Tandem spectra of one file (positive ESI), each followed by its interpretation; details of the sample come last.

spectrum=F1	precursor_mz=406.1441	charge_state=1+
129.0657 (25%) "C5H9N2O2+";
181.0604 (5%) "C8H9N2O3+";
227.0659 (43%) "C9H11N2O5+";
244.0924 (35%) "C9H14N3O5+";
370.1228 (11%);
371.1076 (10%) "C15H19N2O9+ (H2O + NH3 lost)";
388.1339 (100%) "C15H22N3O9+ (H2O lost)";
406.1418 (17%) "C15H24N3O10+ (precursor)"
ID: Tentative composition C15H24N3O10+. Confidence 0.83. Elutes at 41 s.

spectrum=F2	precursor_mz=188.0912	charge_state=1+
70.0652 (9%) "C4H8N+";
116.0702 (3%);
124.0755 (6%) "C7H10NO+ (CH2O2 + H2O lost)";
128.0704 (97%) "C6H10NO2+ (C2H4O2 lost)";
128.1069 (6%);
142.0862 (49%) "C7H12NO2+ (CH2O2 lost)";
170.0810 (41%) "C8H12NO3+ (H2O lost)";
188.0914 (100%) "C8H14NO4+ (precursor)"
ID: C8H14NO4+; most likely C8H13NO4 as [M+H]+. No structure assigned. Class: Carboxylic acids and derivatives. Confidence 0.95. Elutes at 42 s.
Ranked candidates for C8H13NO4 [M+H]+: 1-(2-carboxyethyl)pyrrolidine-2-carboxylic acid, O=C(O)CCN1CCCC1C(=O)O (50%) | something else (50%)

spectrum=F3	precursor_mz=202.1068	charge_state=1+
70.0651 (8%) "C4H8N+";
87.0441 (4%) "C4H7O2+";
102.0912 (4%) "C5H12NO+";
114.0551 (4%) "C5H8NO2+ (C4H8O2 lost)";
116.0705 (4%);
128.0705 (17%) "C6H10NO2+ (C3H6O2 lost)";
138.0552 (11%) "C7H8NO2+ (C2H8O2 lost)";
138.1277 (6%);
140.0702 (4%) "C7H10NO2+ (C2H6O2 lost)";
142.0861 (100%) "C7H12NO2+ (C2H4O2 lost)";
146.9737 (11%);
153.0657 (4%);
154.0497 (5%) "C7H8NO3+ (C2H8O lost)";
156.0654 (32%) "C7H10NO3+ (C2H6O lost)";
156.1017 (24%) "C8H14NO2+ (CH2O2 lost)";
161.0289 (5%);
166.0499 (4%);
169.9897 (7%);
184.0598 (11%);
184.0960 (18%) "C9H14NO3+ (H2O lost)";
184.1334 (4%);
202.1071 (79%) "C9H16NO4+ (precursor)"
ID: Ion formula C9H16NO4+; adduct and structure open. Confidence 1.00. Elutes at 44 s.

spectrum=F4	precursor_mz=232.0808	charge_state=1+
88.0757 (3%);
114.0550 (3%);
128.0705 (5%);
140.0704 (9%) "C7H10NO2+ (C2H4O4 lost)";
143.0581 (5%);
156.0651 (6%);
158.0810 (17%) "C7H12NO3+ (C2H2O3 lost)";
168.0654 (33%) "C8H10NO3+ (CH2O2 + H2O lost)";
168.1023 (6%);
174.1277 (3%);
184.0604 (5%);
186.0759 (100%) "C8H12NO4+ (CH2O2 lost)";
190.9442 (3%);
201.0048 (3%);
213.0019 (4%);
214.0706 (35%) "C9H12NO5+ (H2O lost)";
214.1065 (3%);
232.0813 (55%) "C9H14NO6+ (precursor)"
ID: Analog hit: a known compound | O=C(O)CCCC(NC(CO)C(=O)O)C(=O)O | [M+H]+ | delta -18.0106 | -H2O. That gives C9H14NO6+. Treat the relationship as a lead only. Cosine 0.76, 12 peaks. Elutes at 46 s.

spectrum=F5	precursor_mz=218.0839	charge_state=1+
73.0106 (9%) "C3H5S+";
81.0004 (28%) "CH5O2S+";
81.0697 (2%) "C6H9+";
82.0650 (6%) "C5H8N+";
93.0698 (7%) "C7H9+";
96.0804 (3%) "C6H10N+";
116.0701 (3%) "C5H10NO2+";
121.1012 (4%) "C9H13+ (H3NO3S lost)";
128.0704 (17%) "C6H10NO2+ (C3H6OS lost)";
131.0013 (3%);
138.1276 (17%) "C9H16N+ (SO3 lost)";
149.0121 (8%);
154.0862 (4%) "C8H12NO2+ (CH4OS lost)";
158.0277 (2%) "C6H8NO2S+ (C3H8O lost)";
158.0808 (3%) "C7H12NO3+ (C2H4S lost)";
172.0607 (4%);
172.0790 (23%) "C8H14NOS+ (CH2O2 lost)";
172.0965 (10%) "C8H14NO3+ (CH2S lost)";
177.0069 (5%);
200.0916 (4%);
200.1280 (2%);
218.0844 (100%) "C9H16NO3S+ (precursor)"
ID: C9H16NO3S+; most likely C9H15NO3S as [M+H]+. No structure assigned. Confidence 0.74. Elutes at 46 s.

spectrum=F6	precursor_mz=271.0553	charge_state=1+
130.0498 (3%);
228.9777 (3%);
235.0249 (5%);
242.1259 (3%);
253.0452 (56%) "C10H9N2O6+ (H2O lost)";
253.1164 (5%);
254.0291 (100%) "C10H8NO7+ (NH3 lost)"
ID: C10H11N2O7+ fits the precursor and fragments; [M+H]+ of C10H10N2O7. Structure not assigned. Elutes at 125 s.

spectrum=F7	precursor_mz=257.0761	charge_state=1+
180.0652 (6%) "C9H10NO3+ (CH3NO3 lost)";
195.0394 (7%) "C8H7N2O4+ (C2H6O2 lost)";
196.0239 (11%) "C8H6NO5+ (C2H7NO lost)";
222.0761 (5%);
239.0658 (49%) "C10H11N2O5+ (H2O lost)";
239.1037 (5%);
240.0499 (100%) "C10H10NO6+ (NH3 lost)"
ID: Tentative composition C10H13N2O6+. Confidence 0.79. Elutes at 125 s.

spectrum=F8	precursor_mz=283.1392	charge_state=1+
70.0651 (100%) "C4H8N+";
87.0440 (5%) "C4H7O2+";
94.0651 (6%) "C6H8N+";
95.0603 (8%) "C5H7N2+";
101.0597 (6%) "C5H9O2+";
110.0600 (7%) "C6H8NO+";
112.0868 (47%) "C5H10N3+";
120.0440 (7%) "C7H6NO+";
134.0963 (21%) "C9H12N+";
161.1070 (7%) "C10H13N2+";
162.0910 (17%) "C10H12NO+";
166.0495 (6%) "C8H8NO3+";
176.1185 (6%) "C10H14N3+";
178.0862 (6%) "C10H12NO2+";
182.0809 (5%) "C9H12NO3+";
204.1132 (9%) "C11H14N3O+ (CH5NO3 lost)";
205.0974 (10%) "C11H13N2O2+ (CH6N2O2 lost)";
206.0808 (17%) "C11H12NO3+ (CH7N3O lost)";
221.1402 (6%) "C11H17N4O+ (CH2O3 lost)";
248.1024 (14%) "C12H14N3O3+ (H2O + NH3 lost)";
265.1292 (54%) "C12H17N4O3+ (H2O lost)";
283.1370 (25%) "C12H19N4O4+ (precursor)"
ID: C12H19N4O4+; most likely C12H18N4O4 as [M+H]+. No structure assigned. Class: Carboxylic acids and derivatives. Confidence 0.93. Elutes at 128 s.
Ranked candidates for C12H18N4O4 [M+H]+: N=C(N)NCCCC(C(=O)O)n1c(C=O)ccc1CO (in silico) (13%) | NC(N)=NCCCC(N=Cc1ccc(CO)o1)C(=O)O (9%) | something else (78%)

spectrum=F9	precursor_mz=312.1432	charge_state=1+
70.0652 (24%) "C4H8N+";
84.0807 (6%) "C5H10N+";
101.0597 (3%);
120.0809 (6%) "C8H10N+";
128.0710 (10%) "C6H10NO2+";
148.0969 (14%) "C6H14NO3+";
164.0701 (5%) "C9H10NO2+";
165.0547 (10%) "C9H9O3+";
167.0702 (14%) "C9H11O3+";
182.0804 (6%) "C9H12NO3+";
184.0971 (5%) "C9H14NO3+";
194.1173 (14%) "C11H16NO2+";
194.2160 (3%);
198.1125 (22%) "C10H16NO3+";
220.0966 (16%) "C12H14NO3+ (C3H8O3 lost)";
271.2614 (4%);
276.1223 (13%) "C15H18NO4+ (2 H2O lost)";
277.0362 (26%);
293.1119 (4%);
294.1006 (6%);
294.1329 (100%) "C15H20NO5+ (H2O lost)";
312.1443 (27%) "C15H22NO6+ (precursor)"
ID: C15H22NO6+ fits the precursor and fragments; [M+H]+ of C15H21NO6. Structure not assigned. Elutes at 129 s.

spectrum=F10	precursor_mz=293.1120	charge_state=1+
84.0444 (8%) "C4H6NO+";
84.0809 (5%) "C5H10N+";
111.0552 (28%) "C5H7N2O+";
137.0596 (47%) "C8H9O2+";
157.0607 (100%) "C6H9N2O3+";
218.9339 (10%);
219.0443 (8%);
229.0970 (4%) "C13H13N2O2+ (CH2O2 + H2O lost)";
245.0603 (3%);
247.1071 (4%) "C13H15N2O3+ (CH2O2 lost)";
275.0707 (4%);
275.1014 (4%);
293.1130 (40%) "C14H17N2O5+ (precursor)"
ID: Ion formula C14H17N2O5+; adduct and structure open. Confidence 0.98. Elutes at 131 s.

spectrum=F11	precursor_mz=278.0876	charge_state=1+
100.0757 (4%);
112.0757 (4%);
164.9843 (10%);
191.0003 (8%);
202.0723 (4%) "C9H8N5O+ (C2H4O3 lost)";
203.0002 (4%);
204.0876 (7%) "C9H10N5O+ (C2H2O3 lost)";
214.0724 (5%) "C10H8N5O+ (CH2O2 + H2O lost)";
214.1067 (9%);
232.0826 (89%) "C10H10N5O2+ (CH2O2 lost)";
235.1691 (5%);
260.0774 (100%) "C11H10N5O3+ (H2O lost)";
260.1069 (4%);
278.0879 (71%) "C11H12N5O4+ (precursor)"
ID: Tentative composition C11H12N5O4+. Confidence 0.60. Elutes at 132 s.

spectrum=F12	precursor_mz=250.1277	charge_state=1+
100.0756 (100%) "C5H10NO+";
101.0595 (10%) "C5H9O2+";
118.0861 (7%) "C5H12NO2+";
132.0655 (7%) "C5H10NO3+";
136.0617 (32%);
214.1069 (16%) "C10H16NO4+ (2 H2O lost)";
232.1177 (47%) "C10H18NO5+ (H2O lost)";
250.1269 (6%) "C10H20NO6+ (precursor)"
ID: Ion formula C10H20NO6+; adduct and structure open. Confidence 0.99. Elutes at 133 s.

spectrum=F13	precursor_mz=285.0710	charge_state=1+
70.0651 (5%) "C4H8N+";
84.0806 (6%) "C5H10N+";
85.0284 (4%) "C4H5O2+";
104.1070 (4%);
122.0600 (11%) "C7H8NO+";
138.0186 (10%) "C6H4NO3+";
142.0496 (4%);
167.0818 (4%);
249.0414 (6%);
267.0609 (48%) "C11H11N2O6+ (H2O lost)";
268.0448 (100%) "C11H10NO7+ (NH3 lost)"
ID: C11H13N2O7+; most likely C11H12N2O7 as [M+H]+. No structure assigned. Confidence 0.75. Elutes at 133 s.

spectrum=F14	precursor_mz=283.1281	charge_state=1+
57.0702 (3%) "C4H9+";
70.0652 (12%) "C4H8N+";
84.0807 (8%) "C5H10N+";
95.0853 (2%) "C7H11+";
101.0597 (7%) "C5H9O2+";
116.0707 (9%) "C5H10NO2+";
118.0862 (9%) "C5H12NO2+";
123.0440 (3%) "C7H7O2+";
128.0703 (11%) "C6H10NO2+";
140.0702 (4%) "C7H10NO2+";
165.0539 (3%) "C9H9O3+";
165.1020 (2%) "C9H13N2O+";
225.1343 (3%);
237.0871 (2%) "C11H13N2O4+ (C2H6O lost)";
237.1235 (2%) "C12H17N2O3+ (CH2O2 lost)";
239.1021 (11%) "C11H15N2O4+ (C2H4O lost)";
255.0654 (6%);
265.0835 (3%);
265.1188 (13%) "C13H17N2O4+ (H2O lost)";
265.1530 (3%);
266.1012 (3%) "C13H16NO5+ (NH3 lost)";
283.1290 (100%) "C13H19N2O5+ (precursor)"
ID: Tentative composition C13H19N2O5+. Confidence 0.89. Elutes at 137 s.

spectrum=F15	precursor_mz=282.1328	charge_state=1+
70.0649 (4%) "C4H8N+";
84.0808 (20%) "C5H10N+";
87.0440 (6%) "C4H7O2+";
101.0597 (10%) "C5H9O2+";
112.0756 (33%) "C6H10NO+";
130.0862 (100%) "C6H12NO2+";
137.0593 (5%) "C8H9O2+";
146.0924 (12%);
164.0706 (4%);
182.0814 (15%) "C9H12NO3+";
236.0911 (5%) "C12H14NO4+ (C2H6O lost)";
263.1010 (5%);
264.0851 (5%);
264.1240 (4%);
282.1320 (65%) "C14H20NO5+ (precursor)"
ID: C14H20NO5+; most likely C14H19NO5 as [M+H]+. No structure assigned. Confidence 0.85. Elutes at 147 s.

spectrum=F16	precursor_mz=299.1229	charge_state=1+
70.0652 (9%) "C4H8N+";
84.0806 (6%) "C5H10N+";
87.0442 (3%);
160.0750 (3%);
178.0860 (25%) "C10H12NO2+";
194.0808 (30%) "C10H12NO3+";
196.0966 (13%) "C10H14NO3+";
203.0815 (6%) "C11H11N2O2+ (C2H8O4 lost)";
204.0652 (9%) "C11H10NO3+ (C2H9NO3 lost)";
221.0921 (46%) "C11H13N2O3+ (C2H6O3 lost)";
222.0758 (100%) "C11H12NO4+ (C2H7NO2 lost)";
236.0913 (28%) "C12H14NO4+ (CH5NO2 lost)";
239.1018 (14%) "C11H15N2O4+ (C2H4O2 lost)";
246.0757 (44%) "C13H12NO4+ (2 H2O + NH3 lost)";
253.1532 (11%);
263.1048 (3%);
264.0863 (83%) "C13H14NO5+ (H2O + NH3 lost)";
281.1140 (8%) "C13H17N2O5+ (H2O lost)";
281.1494 (9%)
ID: Ion formula C13H19N2O6+; adduct and structure open. Confidence 0.94. Elutes at 149 s.

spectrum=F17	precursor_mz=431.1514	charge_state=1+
84.0808 (4%);
203.0525 (15%) "C6H12NaO6+";
233.0781 (6%) "C11H14NaO4+";
251.0887 (65%) "C11H16NaO5+";
269.0998 (12%) "C11H18NaO6+";
431.1516 (100%) "C17H28NaO11+ (precursor)"
ID: C17H28NaO11+; most likely C17H28O11 as [M+Na]+. No structure assigned. Class: Prenol lipids. Confidence 0.98. Elutes at 152 s.

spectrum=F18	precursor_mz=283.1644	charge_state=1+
55.0547 (1%) "C4H7+";
70.0651 (2%) "C4H8N+";
83.0602 (4%) "C4H7N2+";
84.0806 (2%) "C5H10N+";
87.0440 (1%) "C4H7O2+";
89.0596 (1%);
101.0597 (4%) "C5H9O2+";
118.0861 (5%) "C5H12NO2+";
123.0438 (2%) "C7H7O2+";
145.0854 (1%) "C7H13O3+";
164.0702 (1%) "C9H10NO2+";
165.0546 (3%) "C9H9O3+";
183.1127 (13%) "C9H15N2O2+";
211.1068 (1%) "C10H15N2O3+ (C4H8O lost)";
236.0904 (1%);
237.1237 (2%) "C12H17N2O3+ (C2H6O lost)";
239.1031 (3%) "C11H15N2O4+ (C3H8 lost)";
265.1199 (1%);
265.1542 (3%) "C14H21N2O3+ (H2O lost)";
266.1023 (1%);
283.1645 (100%) "C14H23N2O4+ (precursor)"
ID: Tentative composition C14H23N2O4+. This ion alone may not settle the call. Confidence 0.59. Elutes at 153 s.

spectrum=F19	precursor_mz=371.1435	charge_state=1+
70.0652 (6%) "C4H8N+";
71.0857 (6%) "C5H11+";
84.0807 (15%) "C5H10N+";
101.0596 (13%) "C5H9O2+";
110.0711 (22%);
111.0441 (25%) "C6H7O2+";
126.0543 (6%) "C6H8NO2+";
127.0390 (10%) "C6H7O3+";
129.0543 (29%) "C6H9O3+";
136.0758 (10%) "C8H10NO+";
147.0650 (17%) "C6H11O4+";
150.0547 (22%) "C8H8NO2+";
156.0762 (18%);
164.0705 (100%) "C9H10NO2+";
168.0652 (6%) "C8H10NO3+";
182.0811 (34%) "C9H12NO3+";
300.0862 (14%) "C16H14NO5+ (H9NO3 lost)";
318.0963 (39%) "C16H16NO6+ (2 H2O + NH3 lost)";
325.2122 (7%);
336.1077 (29%) "C16H18NO7+ (H2O + NH3 lost)";
353.1342 (15%) "C16H21N2O7+ (H2O lost)";
353.2177 (17%)
ID: Ion formula C16H23N2O8+; adduct and structure open. Confidence 0.95. Elutes at 158 s.

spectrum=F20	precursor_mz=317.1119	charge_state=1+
70.0652 (100%) "C4H8N+";
72.0809 (7%) "C4H10N+";
84.0808 (7%) "C5H10N+";
96.0803 (5%) "C6H10N+";
116.0702 (5%) "C5H10NO2+";
137.0233 (20%) "C7H5O3+";
140.0704 (4%);
161.0596 (11%) "C10H9O2+";
166.0496 (4%) "C8H8NO3+";
177.0536 (4%) "C10H9O3+";
200.0938 (14%) "C12H12N2O+•";
201.1019 (80%) "C12H13N2O+";
225.1027 (37%) "C14H13N2O+ (C2H4O4 lost)";
239.1020 (24%);
245.1280 (32%) "C14H17N2O2+ (C2O3 lost)";
255.1107 (6%);
271.1061 (20%);
273.1220 (8%);
281.0804 (15%);
289.1177 (21%) "C15H17N2O4+ (CO lost)";
299.1015 (62%) "C16H15N2O4+ (H2O lost)";
317.1121 (53%) "C16H17N2O5+ (precursor)"
ID: Tentative composition C16H17N2O5+. Confidence 0.56. Elutes at 160 s.

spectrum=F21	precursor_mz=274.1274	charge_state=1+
81.0335 (38%) "C5H5O+";
84.0809 (22%) "C5H10N+";
85.0648 (35%) "C5H9O+";
99.0444 (21%) "C5H7O2+";
100.0756 (29%) "C5H10NO+";
102.0914 (12%) "C5H12NO+";
112.0756 (13%) "C6H10NO+";
126.0550 (24%) "C6H8NO2+";
130.0864 (44%) "C6H12NO2+";
143.1177 (15%);
148.0966 (28%) "C6H14NO3+";
168.1018 (61%) "C9H14NO2+";
178.0864 (27%) "C10H12NO2+ (C2H8O4 lost)";
196.0966 (100%) "C10H14NO3+ (C2H6O3 lost)";
210.1124 (28%) "C11H16NO3+ (CH2O2 + H2O lost)";
214.1075 (20%) "C10H16NO4+ (C2H4O2 lost)";
228.1238 (22%) "C11H18NO4+ (CH2O2 lost)";
228.1589 (25%);
242.1023 (42%) "C11H16NO5+ (CH4O lost)";
256.1174 (15%) "C12H18NO5+ (H2O lost)";
256.1903 (13%);
274.1310 (36%) "C12H20NO6+ (precursor)"
ID: C12H20NO6+; most likely C12H19NO6 as [M+H]+. No structure assigned. Class: Carboxylic acids and derivatives. Confidence 0.93. Elutes at 160 s.

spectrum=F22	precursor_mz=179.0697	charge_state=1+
56.9650 (3%);
97.9912 (3%);
105.0697 (5%) "C8H9+ (C2H2O3 lost)";
115.0238 (5%);
119.0490 (6%) "C8H7O+ (C2H4O2 lost)";
125.0188 (6%);
128.9504 (3%);
133.0346 (19%);
133.0646 (100%) "C9H9O+ (CH2O2 lost)";
137.0684 (6%);
138.0399 (8%);
149.0595 (3%);
155.0293 (8%);
155.9746 (4%);
156.0504 (26%);
161.0595 (28%) "C10H9O2+ (H2O lost)";
179.0678 (8%)
ID: C10H11O3+; most likely C10H10O3 as [M+H]+. No structure assigned. Confidence 0.91. Elutes at 166 s.

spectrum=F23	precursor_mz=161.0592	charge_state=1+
69.0335 (3%);
105.0699 (9%) "C8H9+ (C2O2 lost)";
115.0543 (2%);
133.0345 (16%);
133.0646 (72%) "C9H9O+ (CO lost)";
138.0339 (5%);
151.0452 (6%);
161.0596 (100%) "C10H9O2+ (precursor)"
ID: Ion formula C10H9O2+; adduct and structure open. This ion alone may not settle the call. Confidence 0.98. Elutes at 167 s.

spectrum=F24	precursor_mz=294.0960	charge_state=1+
70.0653 (15%) "C4H8N+";
84.0808 (15%) "C5H10N+";
130.0496 (31%) "C5H8NO3+";
134.0596 (29%) "C8H8NO+";
140.0701 (5%) "C7H10NO2+";
165.0547 (50%) "C9H9O3+";
178.0864 (24%) "C10H12NO2+";
194.1177 (13%) "C11H16NO2+ (C3O4 lost)";
202.0865 (19%) "C12H12NO2+ (C2H4O4 lost)";
204.1016 (59%) "C12H14NO2+ (C2H2O4 lost)";
206.0440 (31%) "C10H8NO4+ (C4H8O2 lost)";
208.1330 (7%);
222.0652 (9%);
230.0814 (16%) "C13H12NO3+ (CH2O2 + H2O lost)";
232.0969 (6%) "C13H14NO3+ (CH2O3 lost)";
248.0916 (83%) "C13H14NO4+ (CH2O2 lost)";
250.1081 (15%) "C13H16NO4+ (CO2 lost)";
275.1385 (49%);
276.0858 (100%) "C14H14NO5+ (H2O lost)";
276.1362 (6%);
276.1954 (43%);
294.0961 (100%) "C14H16NO6+ (precursor)"
ID: C14H16NO6+; most likely C14H15NO6 as [M+H]+. No structure assigned. Confidence 0.81. Elutes at 170 s.

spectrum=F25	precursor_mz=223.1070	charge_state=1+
55.0545 (2%) "C4H7+";
80.0493 (1%) "C5H6N+";
83.0489 (1%) "C5H7O+";
91.0540 (1%) "C7H7+";
101.0596 (4%) "C5H9O2+";
123.0552 (13%) "C6H7N2O+";
131.0016 (1%);
139.9239 (1%);
141.9212 (1%);
141.9580 (1%);
149.0120 (3%);
150.0909 (1%) "C9H12NO+ (C2H3NO2 lost)";
159.9689 (1%);
162.0912 (6%) "C10H12NO+ (CH3NO2 lost)";
163.0763 (1%);
163.0860 (1%);
176.0703 (3%) "C10H10NO2+ (CH5NO lost)";
180.1017 (23%) "C10H14NO2+ (HNCO lost)";
194.0810 (4%) "C10H12NO3+ (CH3N lost)";
195.1125 (1%);
205.0973 (2%) "C11H13N2O2+ (H2O lost)";
223.1074 (100%) "C11H15N2O3+ (precursor)"
ID: Ion formula C11H15N2O3+; adduct and structure open. Confidence 0.95. Elutes at 170 s.

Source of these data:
Organism: Equus quagga boehmi
Instrument: Q Exactive
Study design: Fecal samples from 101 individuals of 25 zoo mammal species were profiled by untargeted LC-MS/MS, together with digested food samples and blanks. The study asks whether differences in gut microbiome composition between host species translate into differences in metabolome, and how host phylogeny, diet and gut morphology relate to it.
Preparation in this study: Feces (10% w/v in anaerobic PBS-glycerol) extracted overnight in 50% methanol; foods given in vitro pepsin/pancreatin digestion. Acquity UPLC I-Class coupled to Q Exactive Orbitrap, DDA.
Extract: 50% methanol
Method: LC-MS/MS, Q Exactive, DDA
Material: feces
Dataset: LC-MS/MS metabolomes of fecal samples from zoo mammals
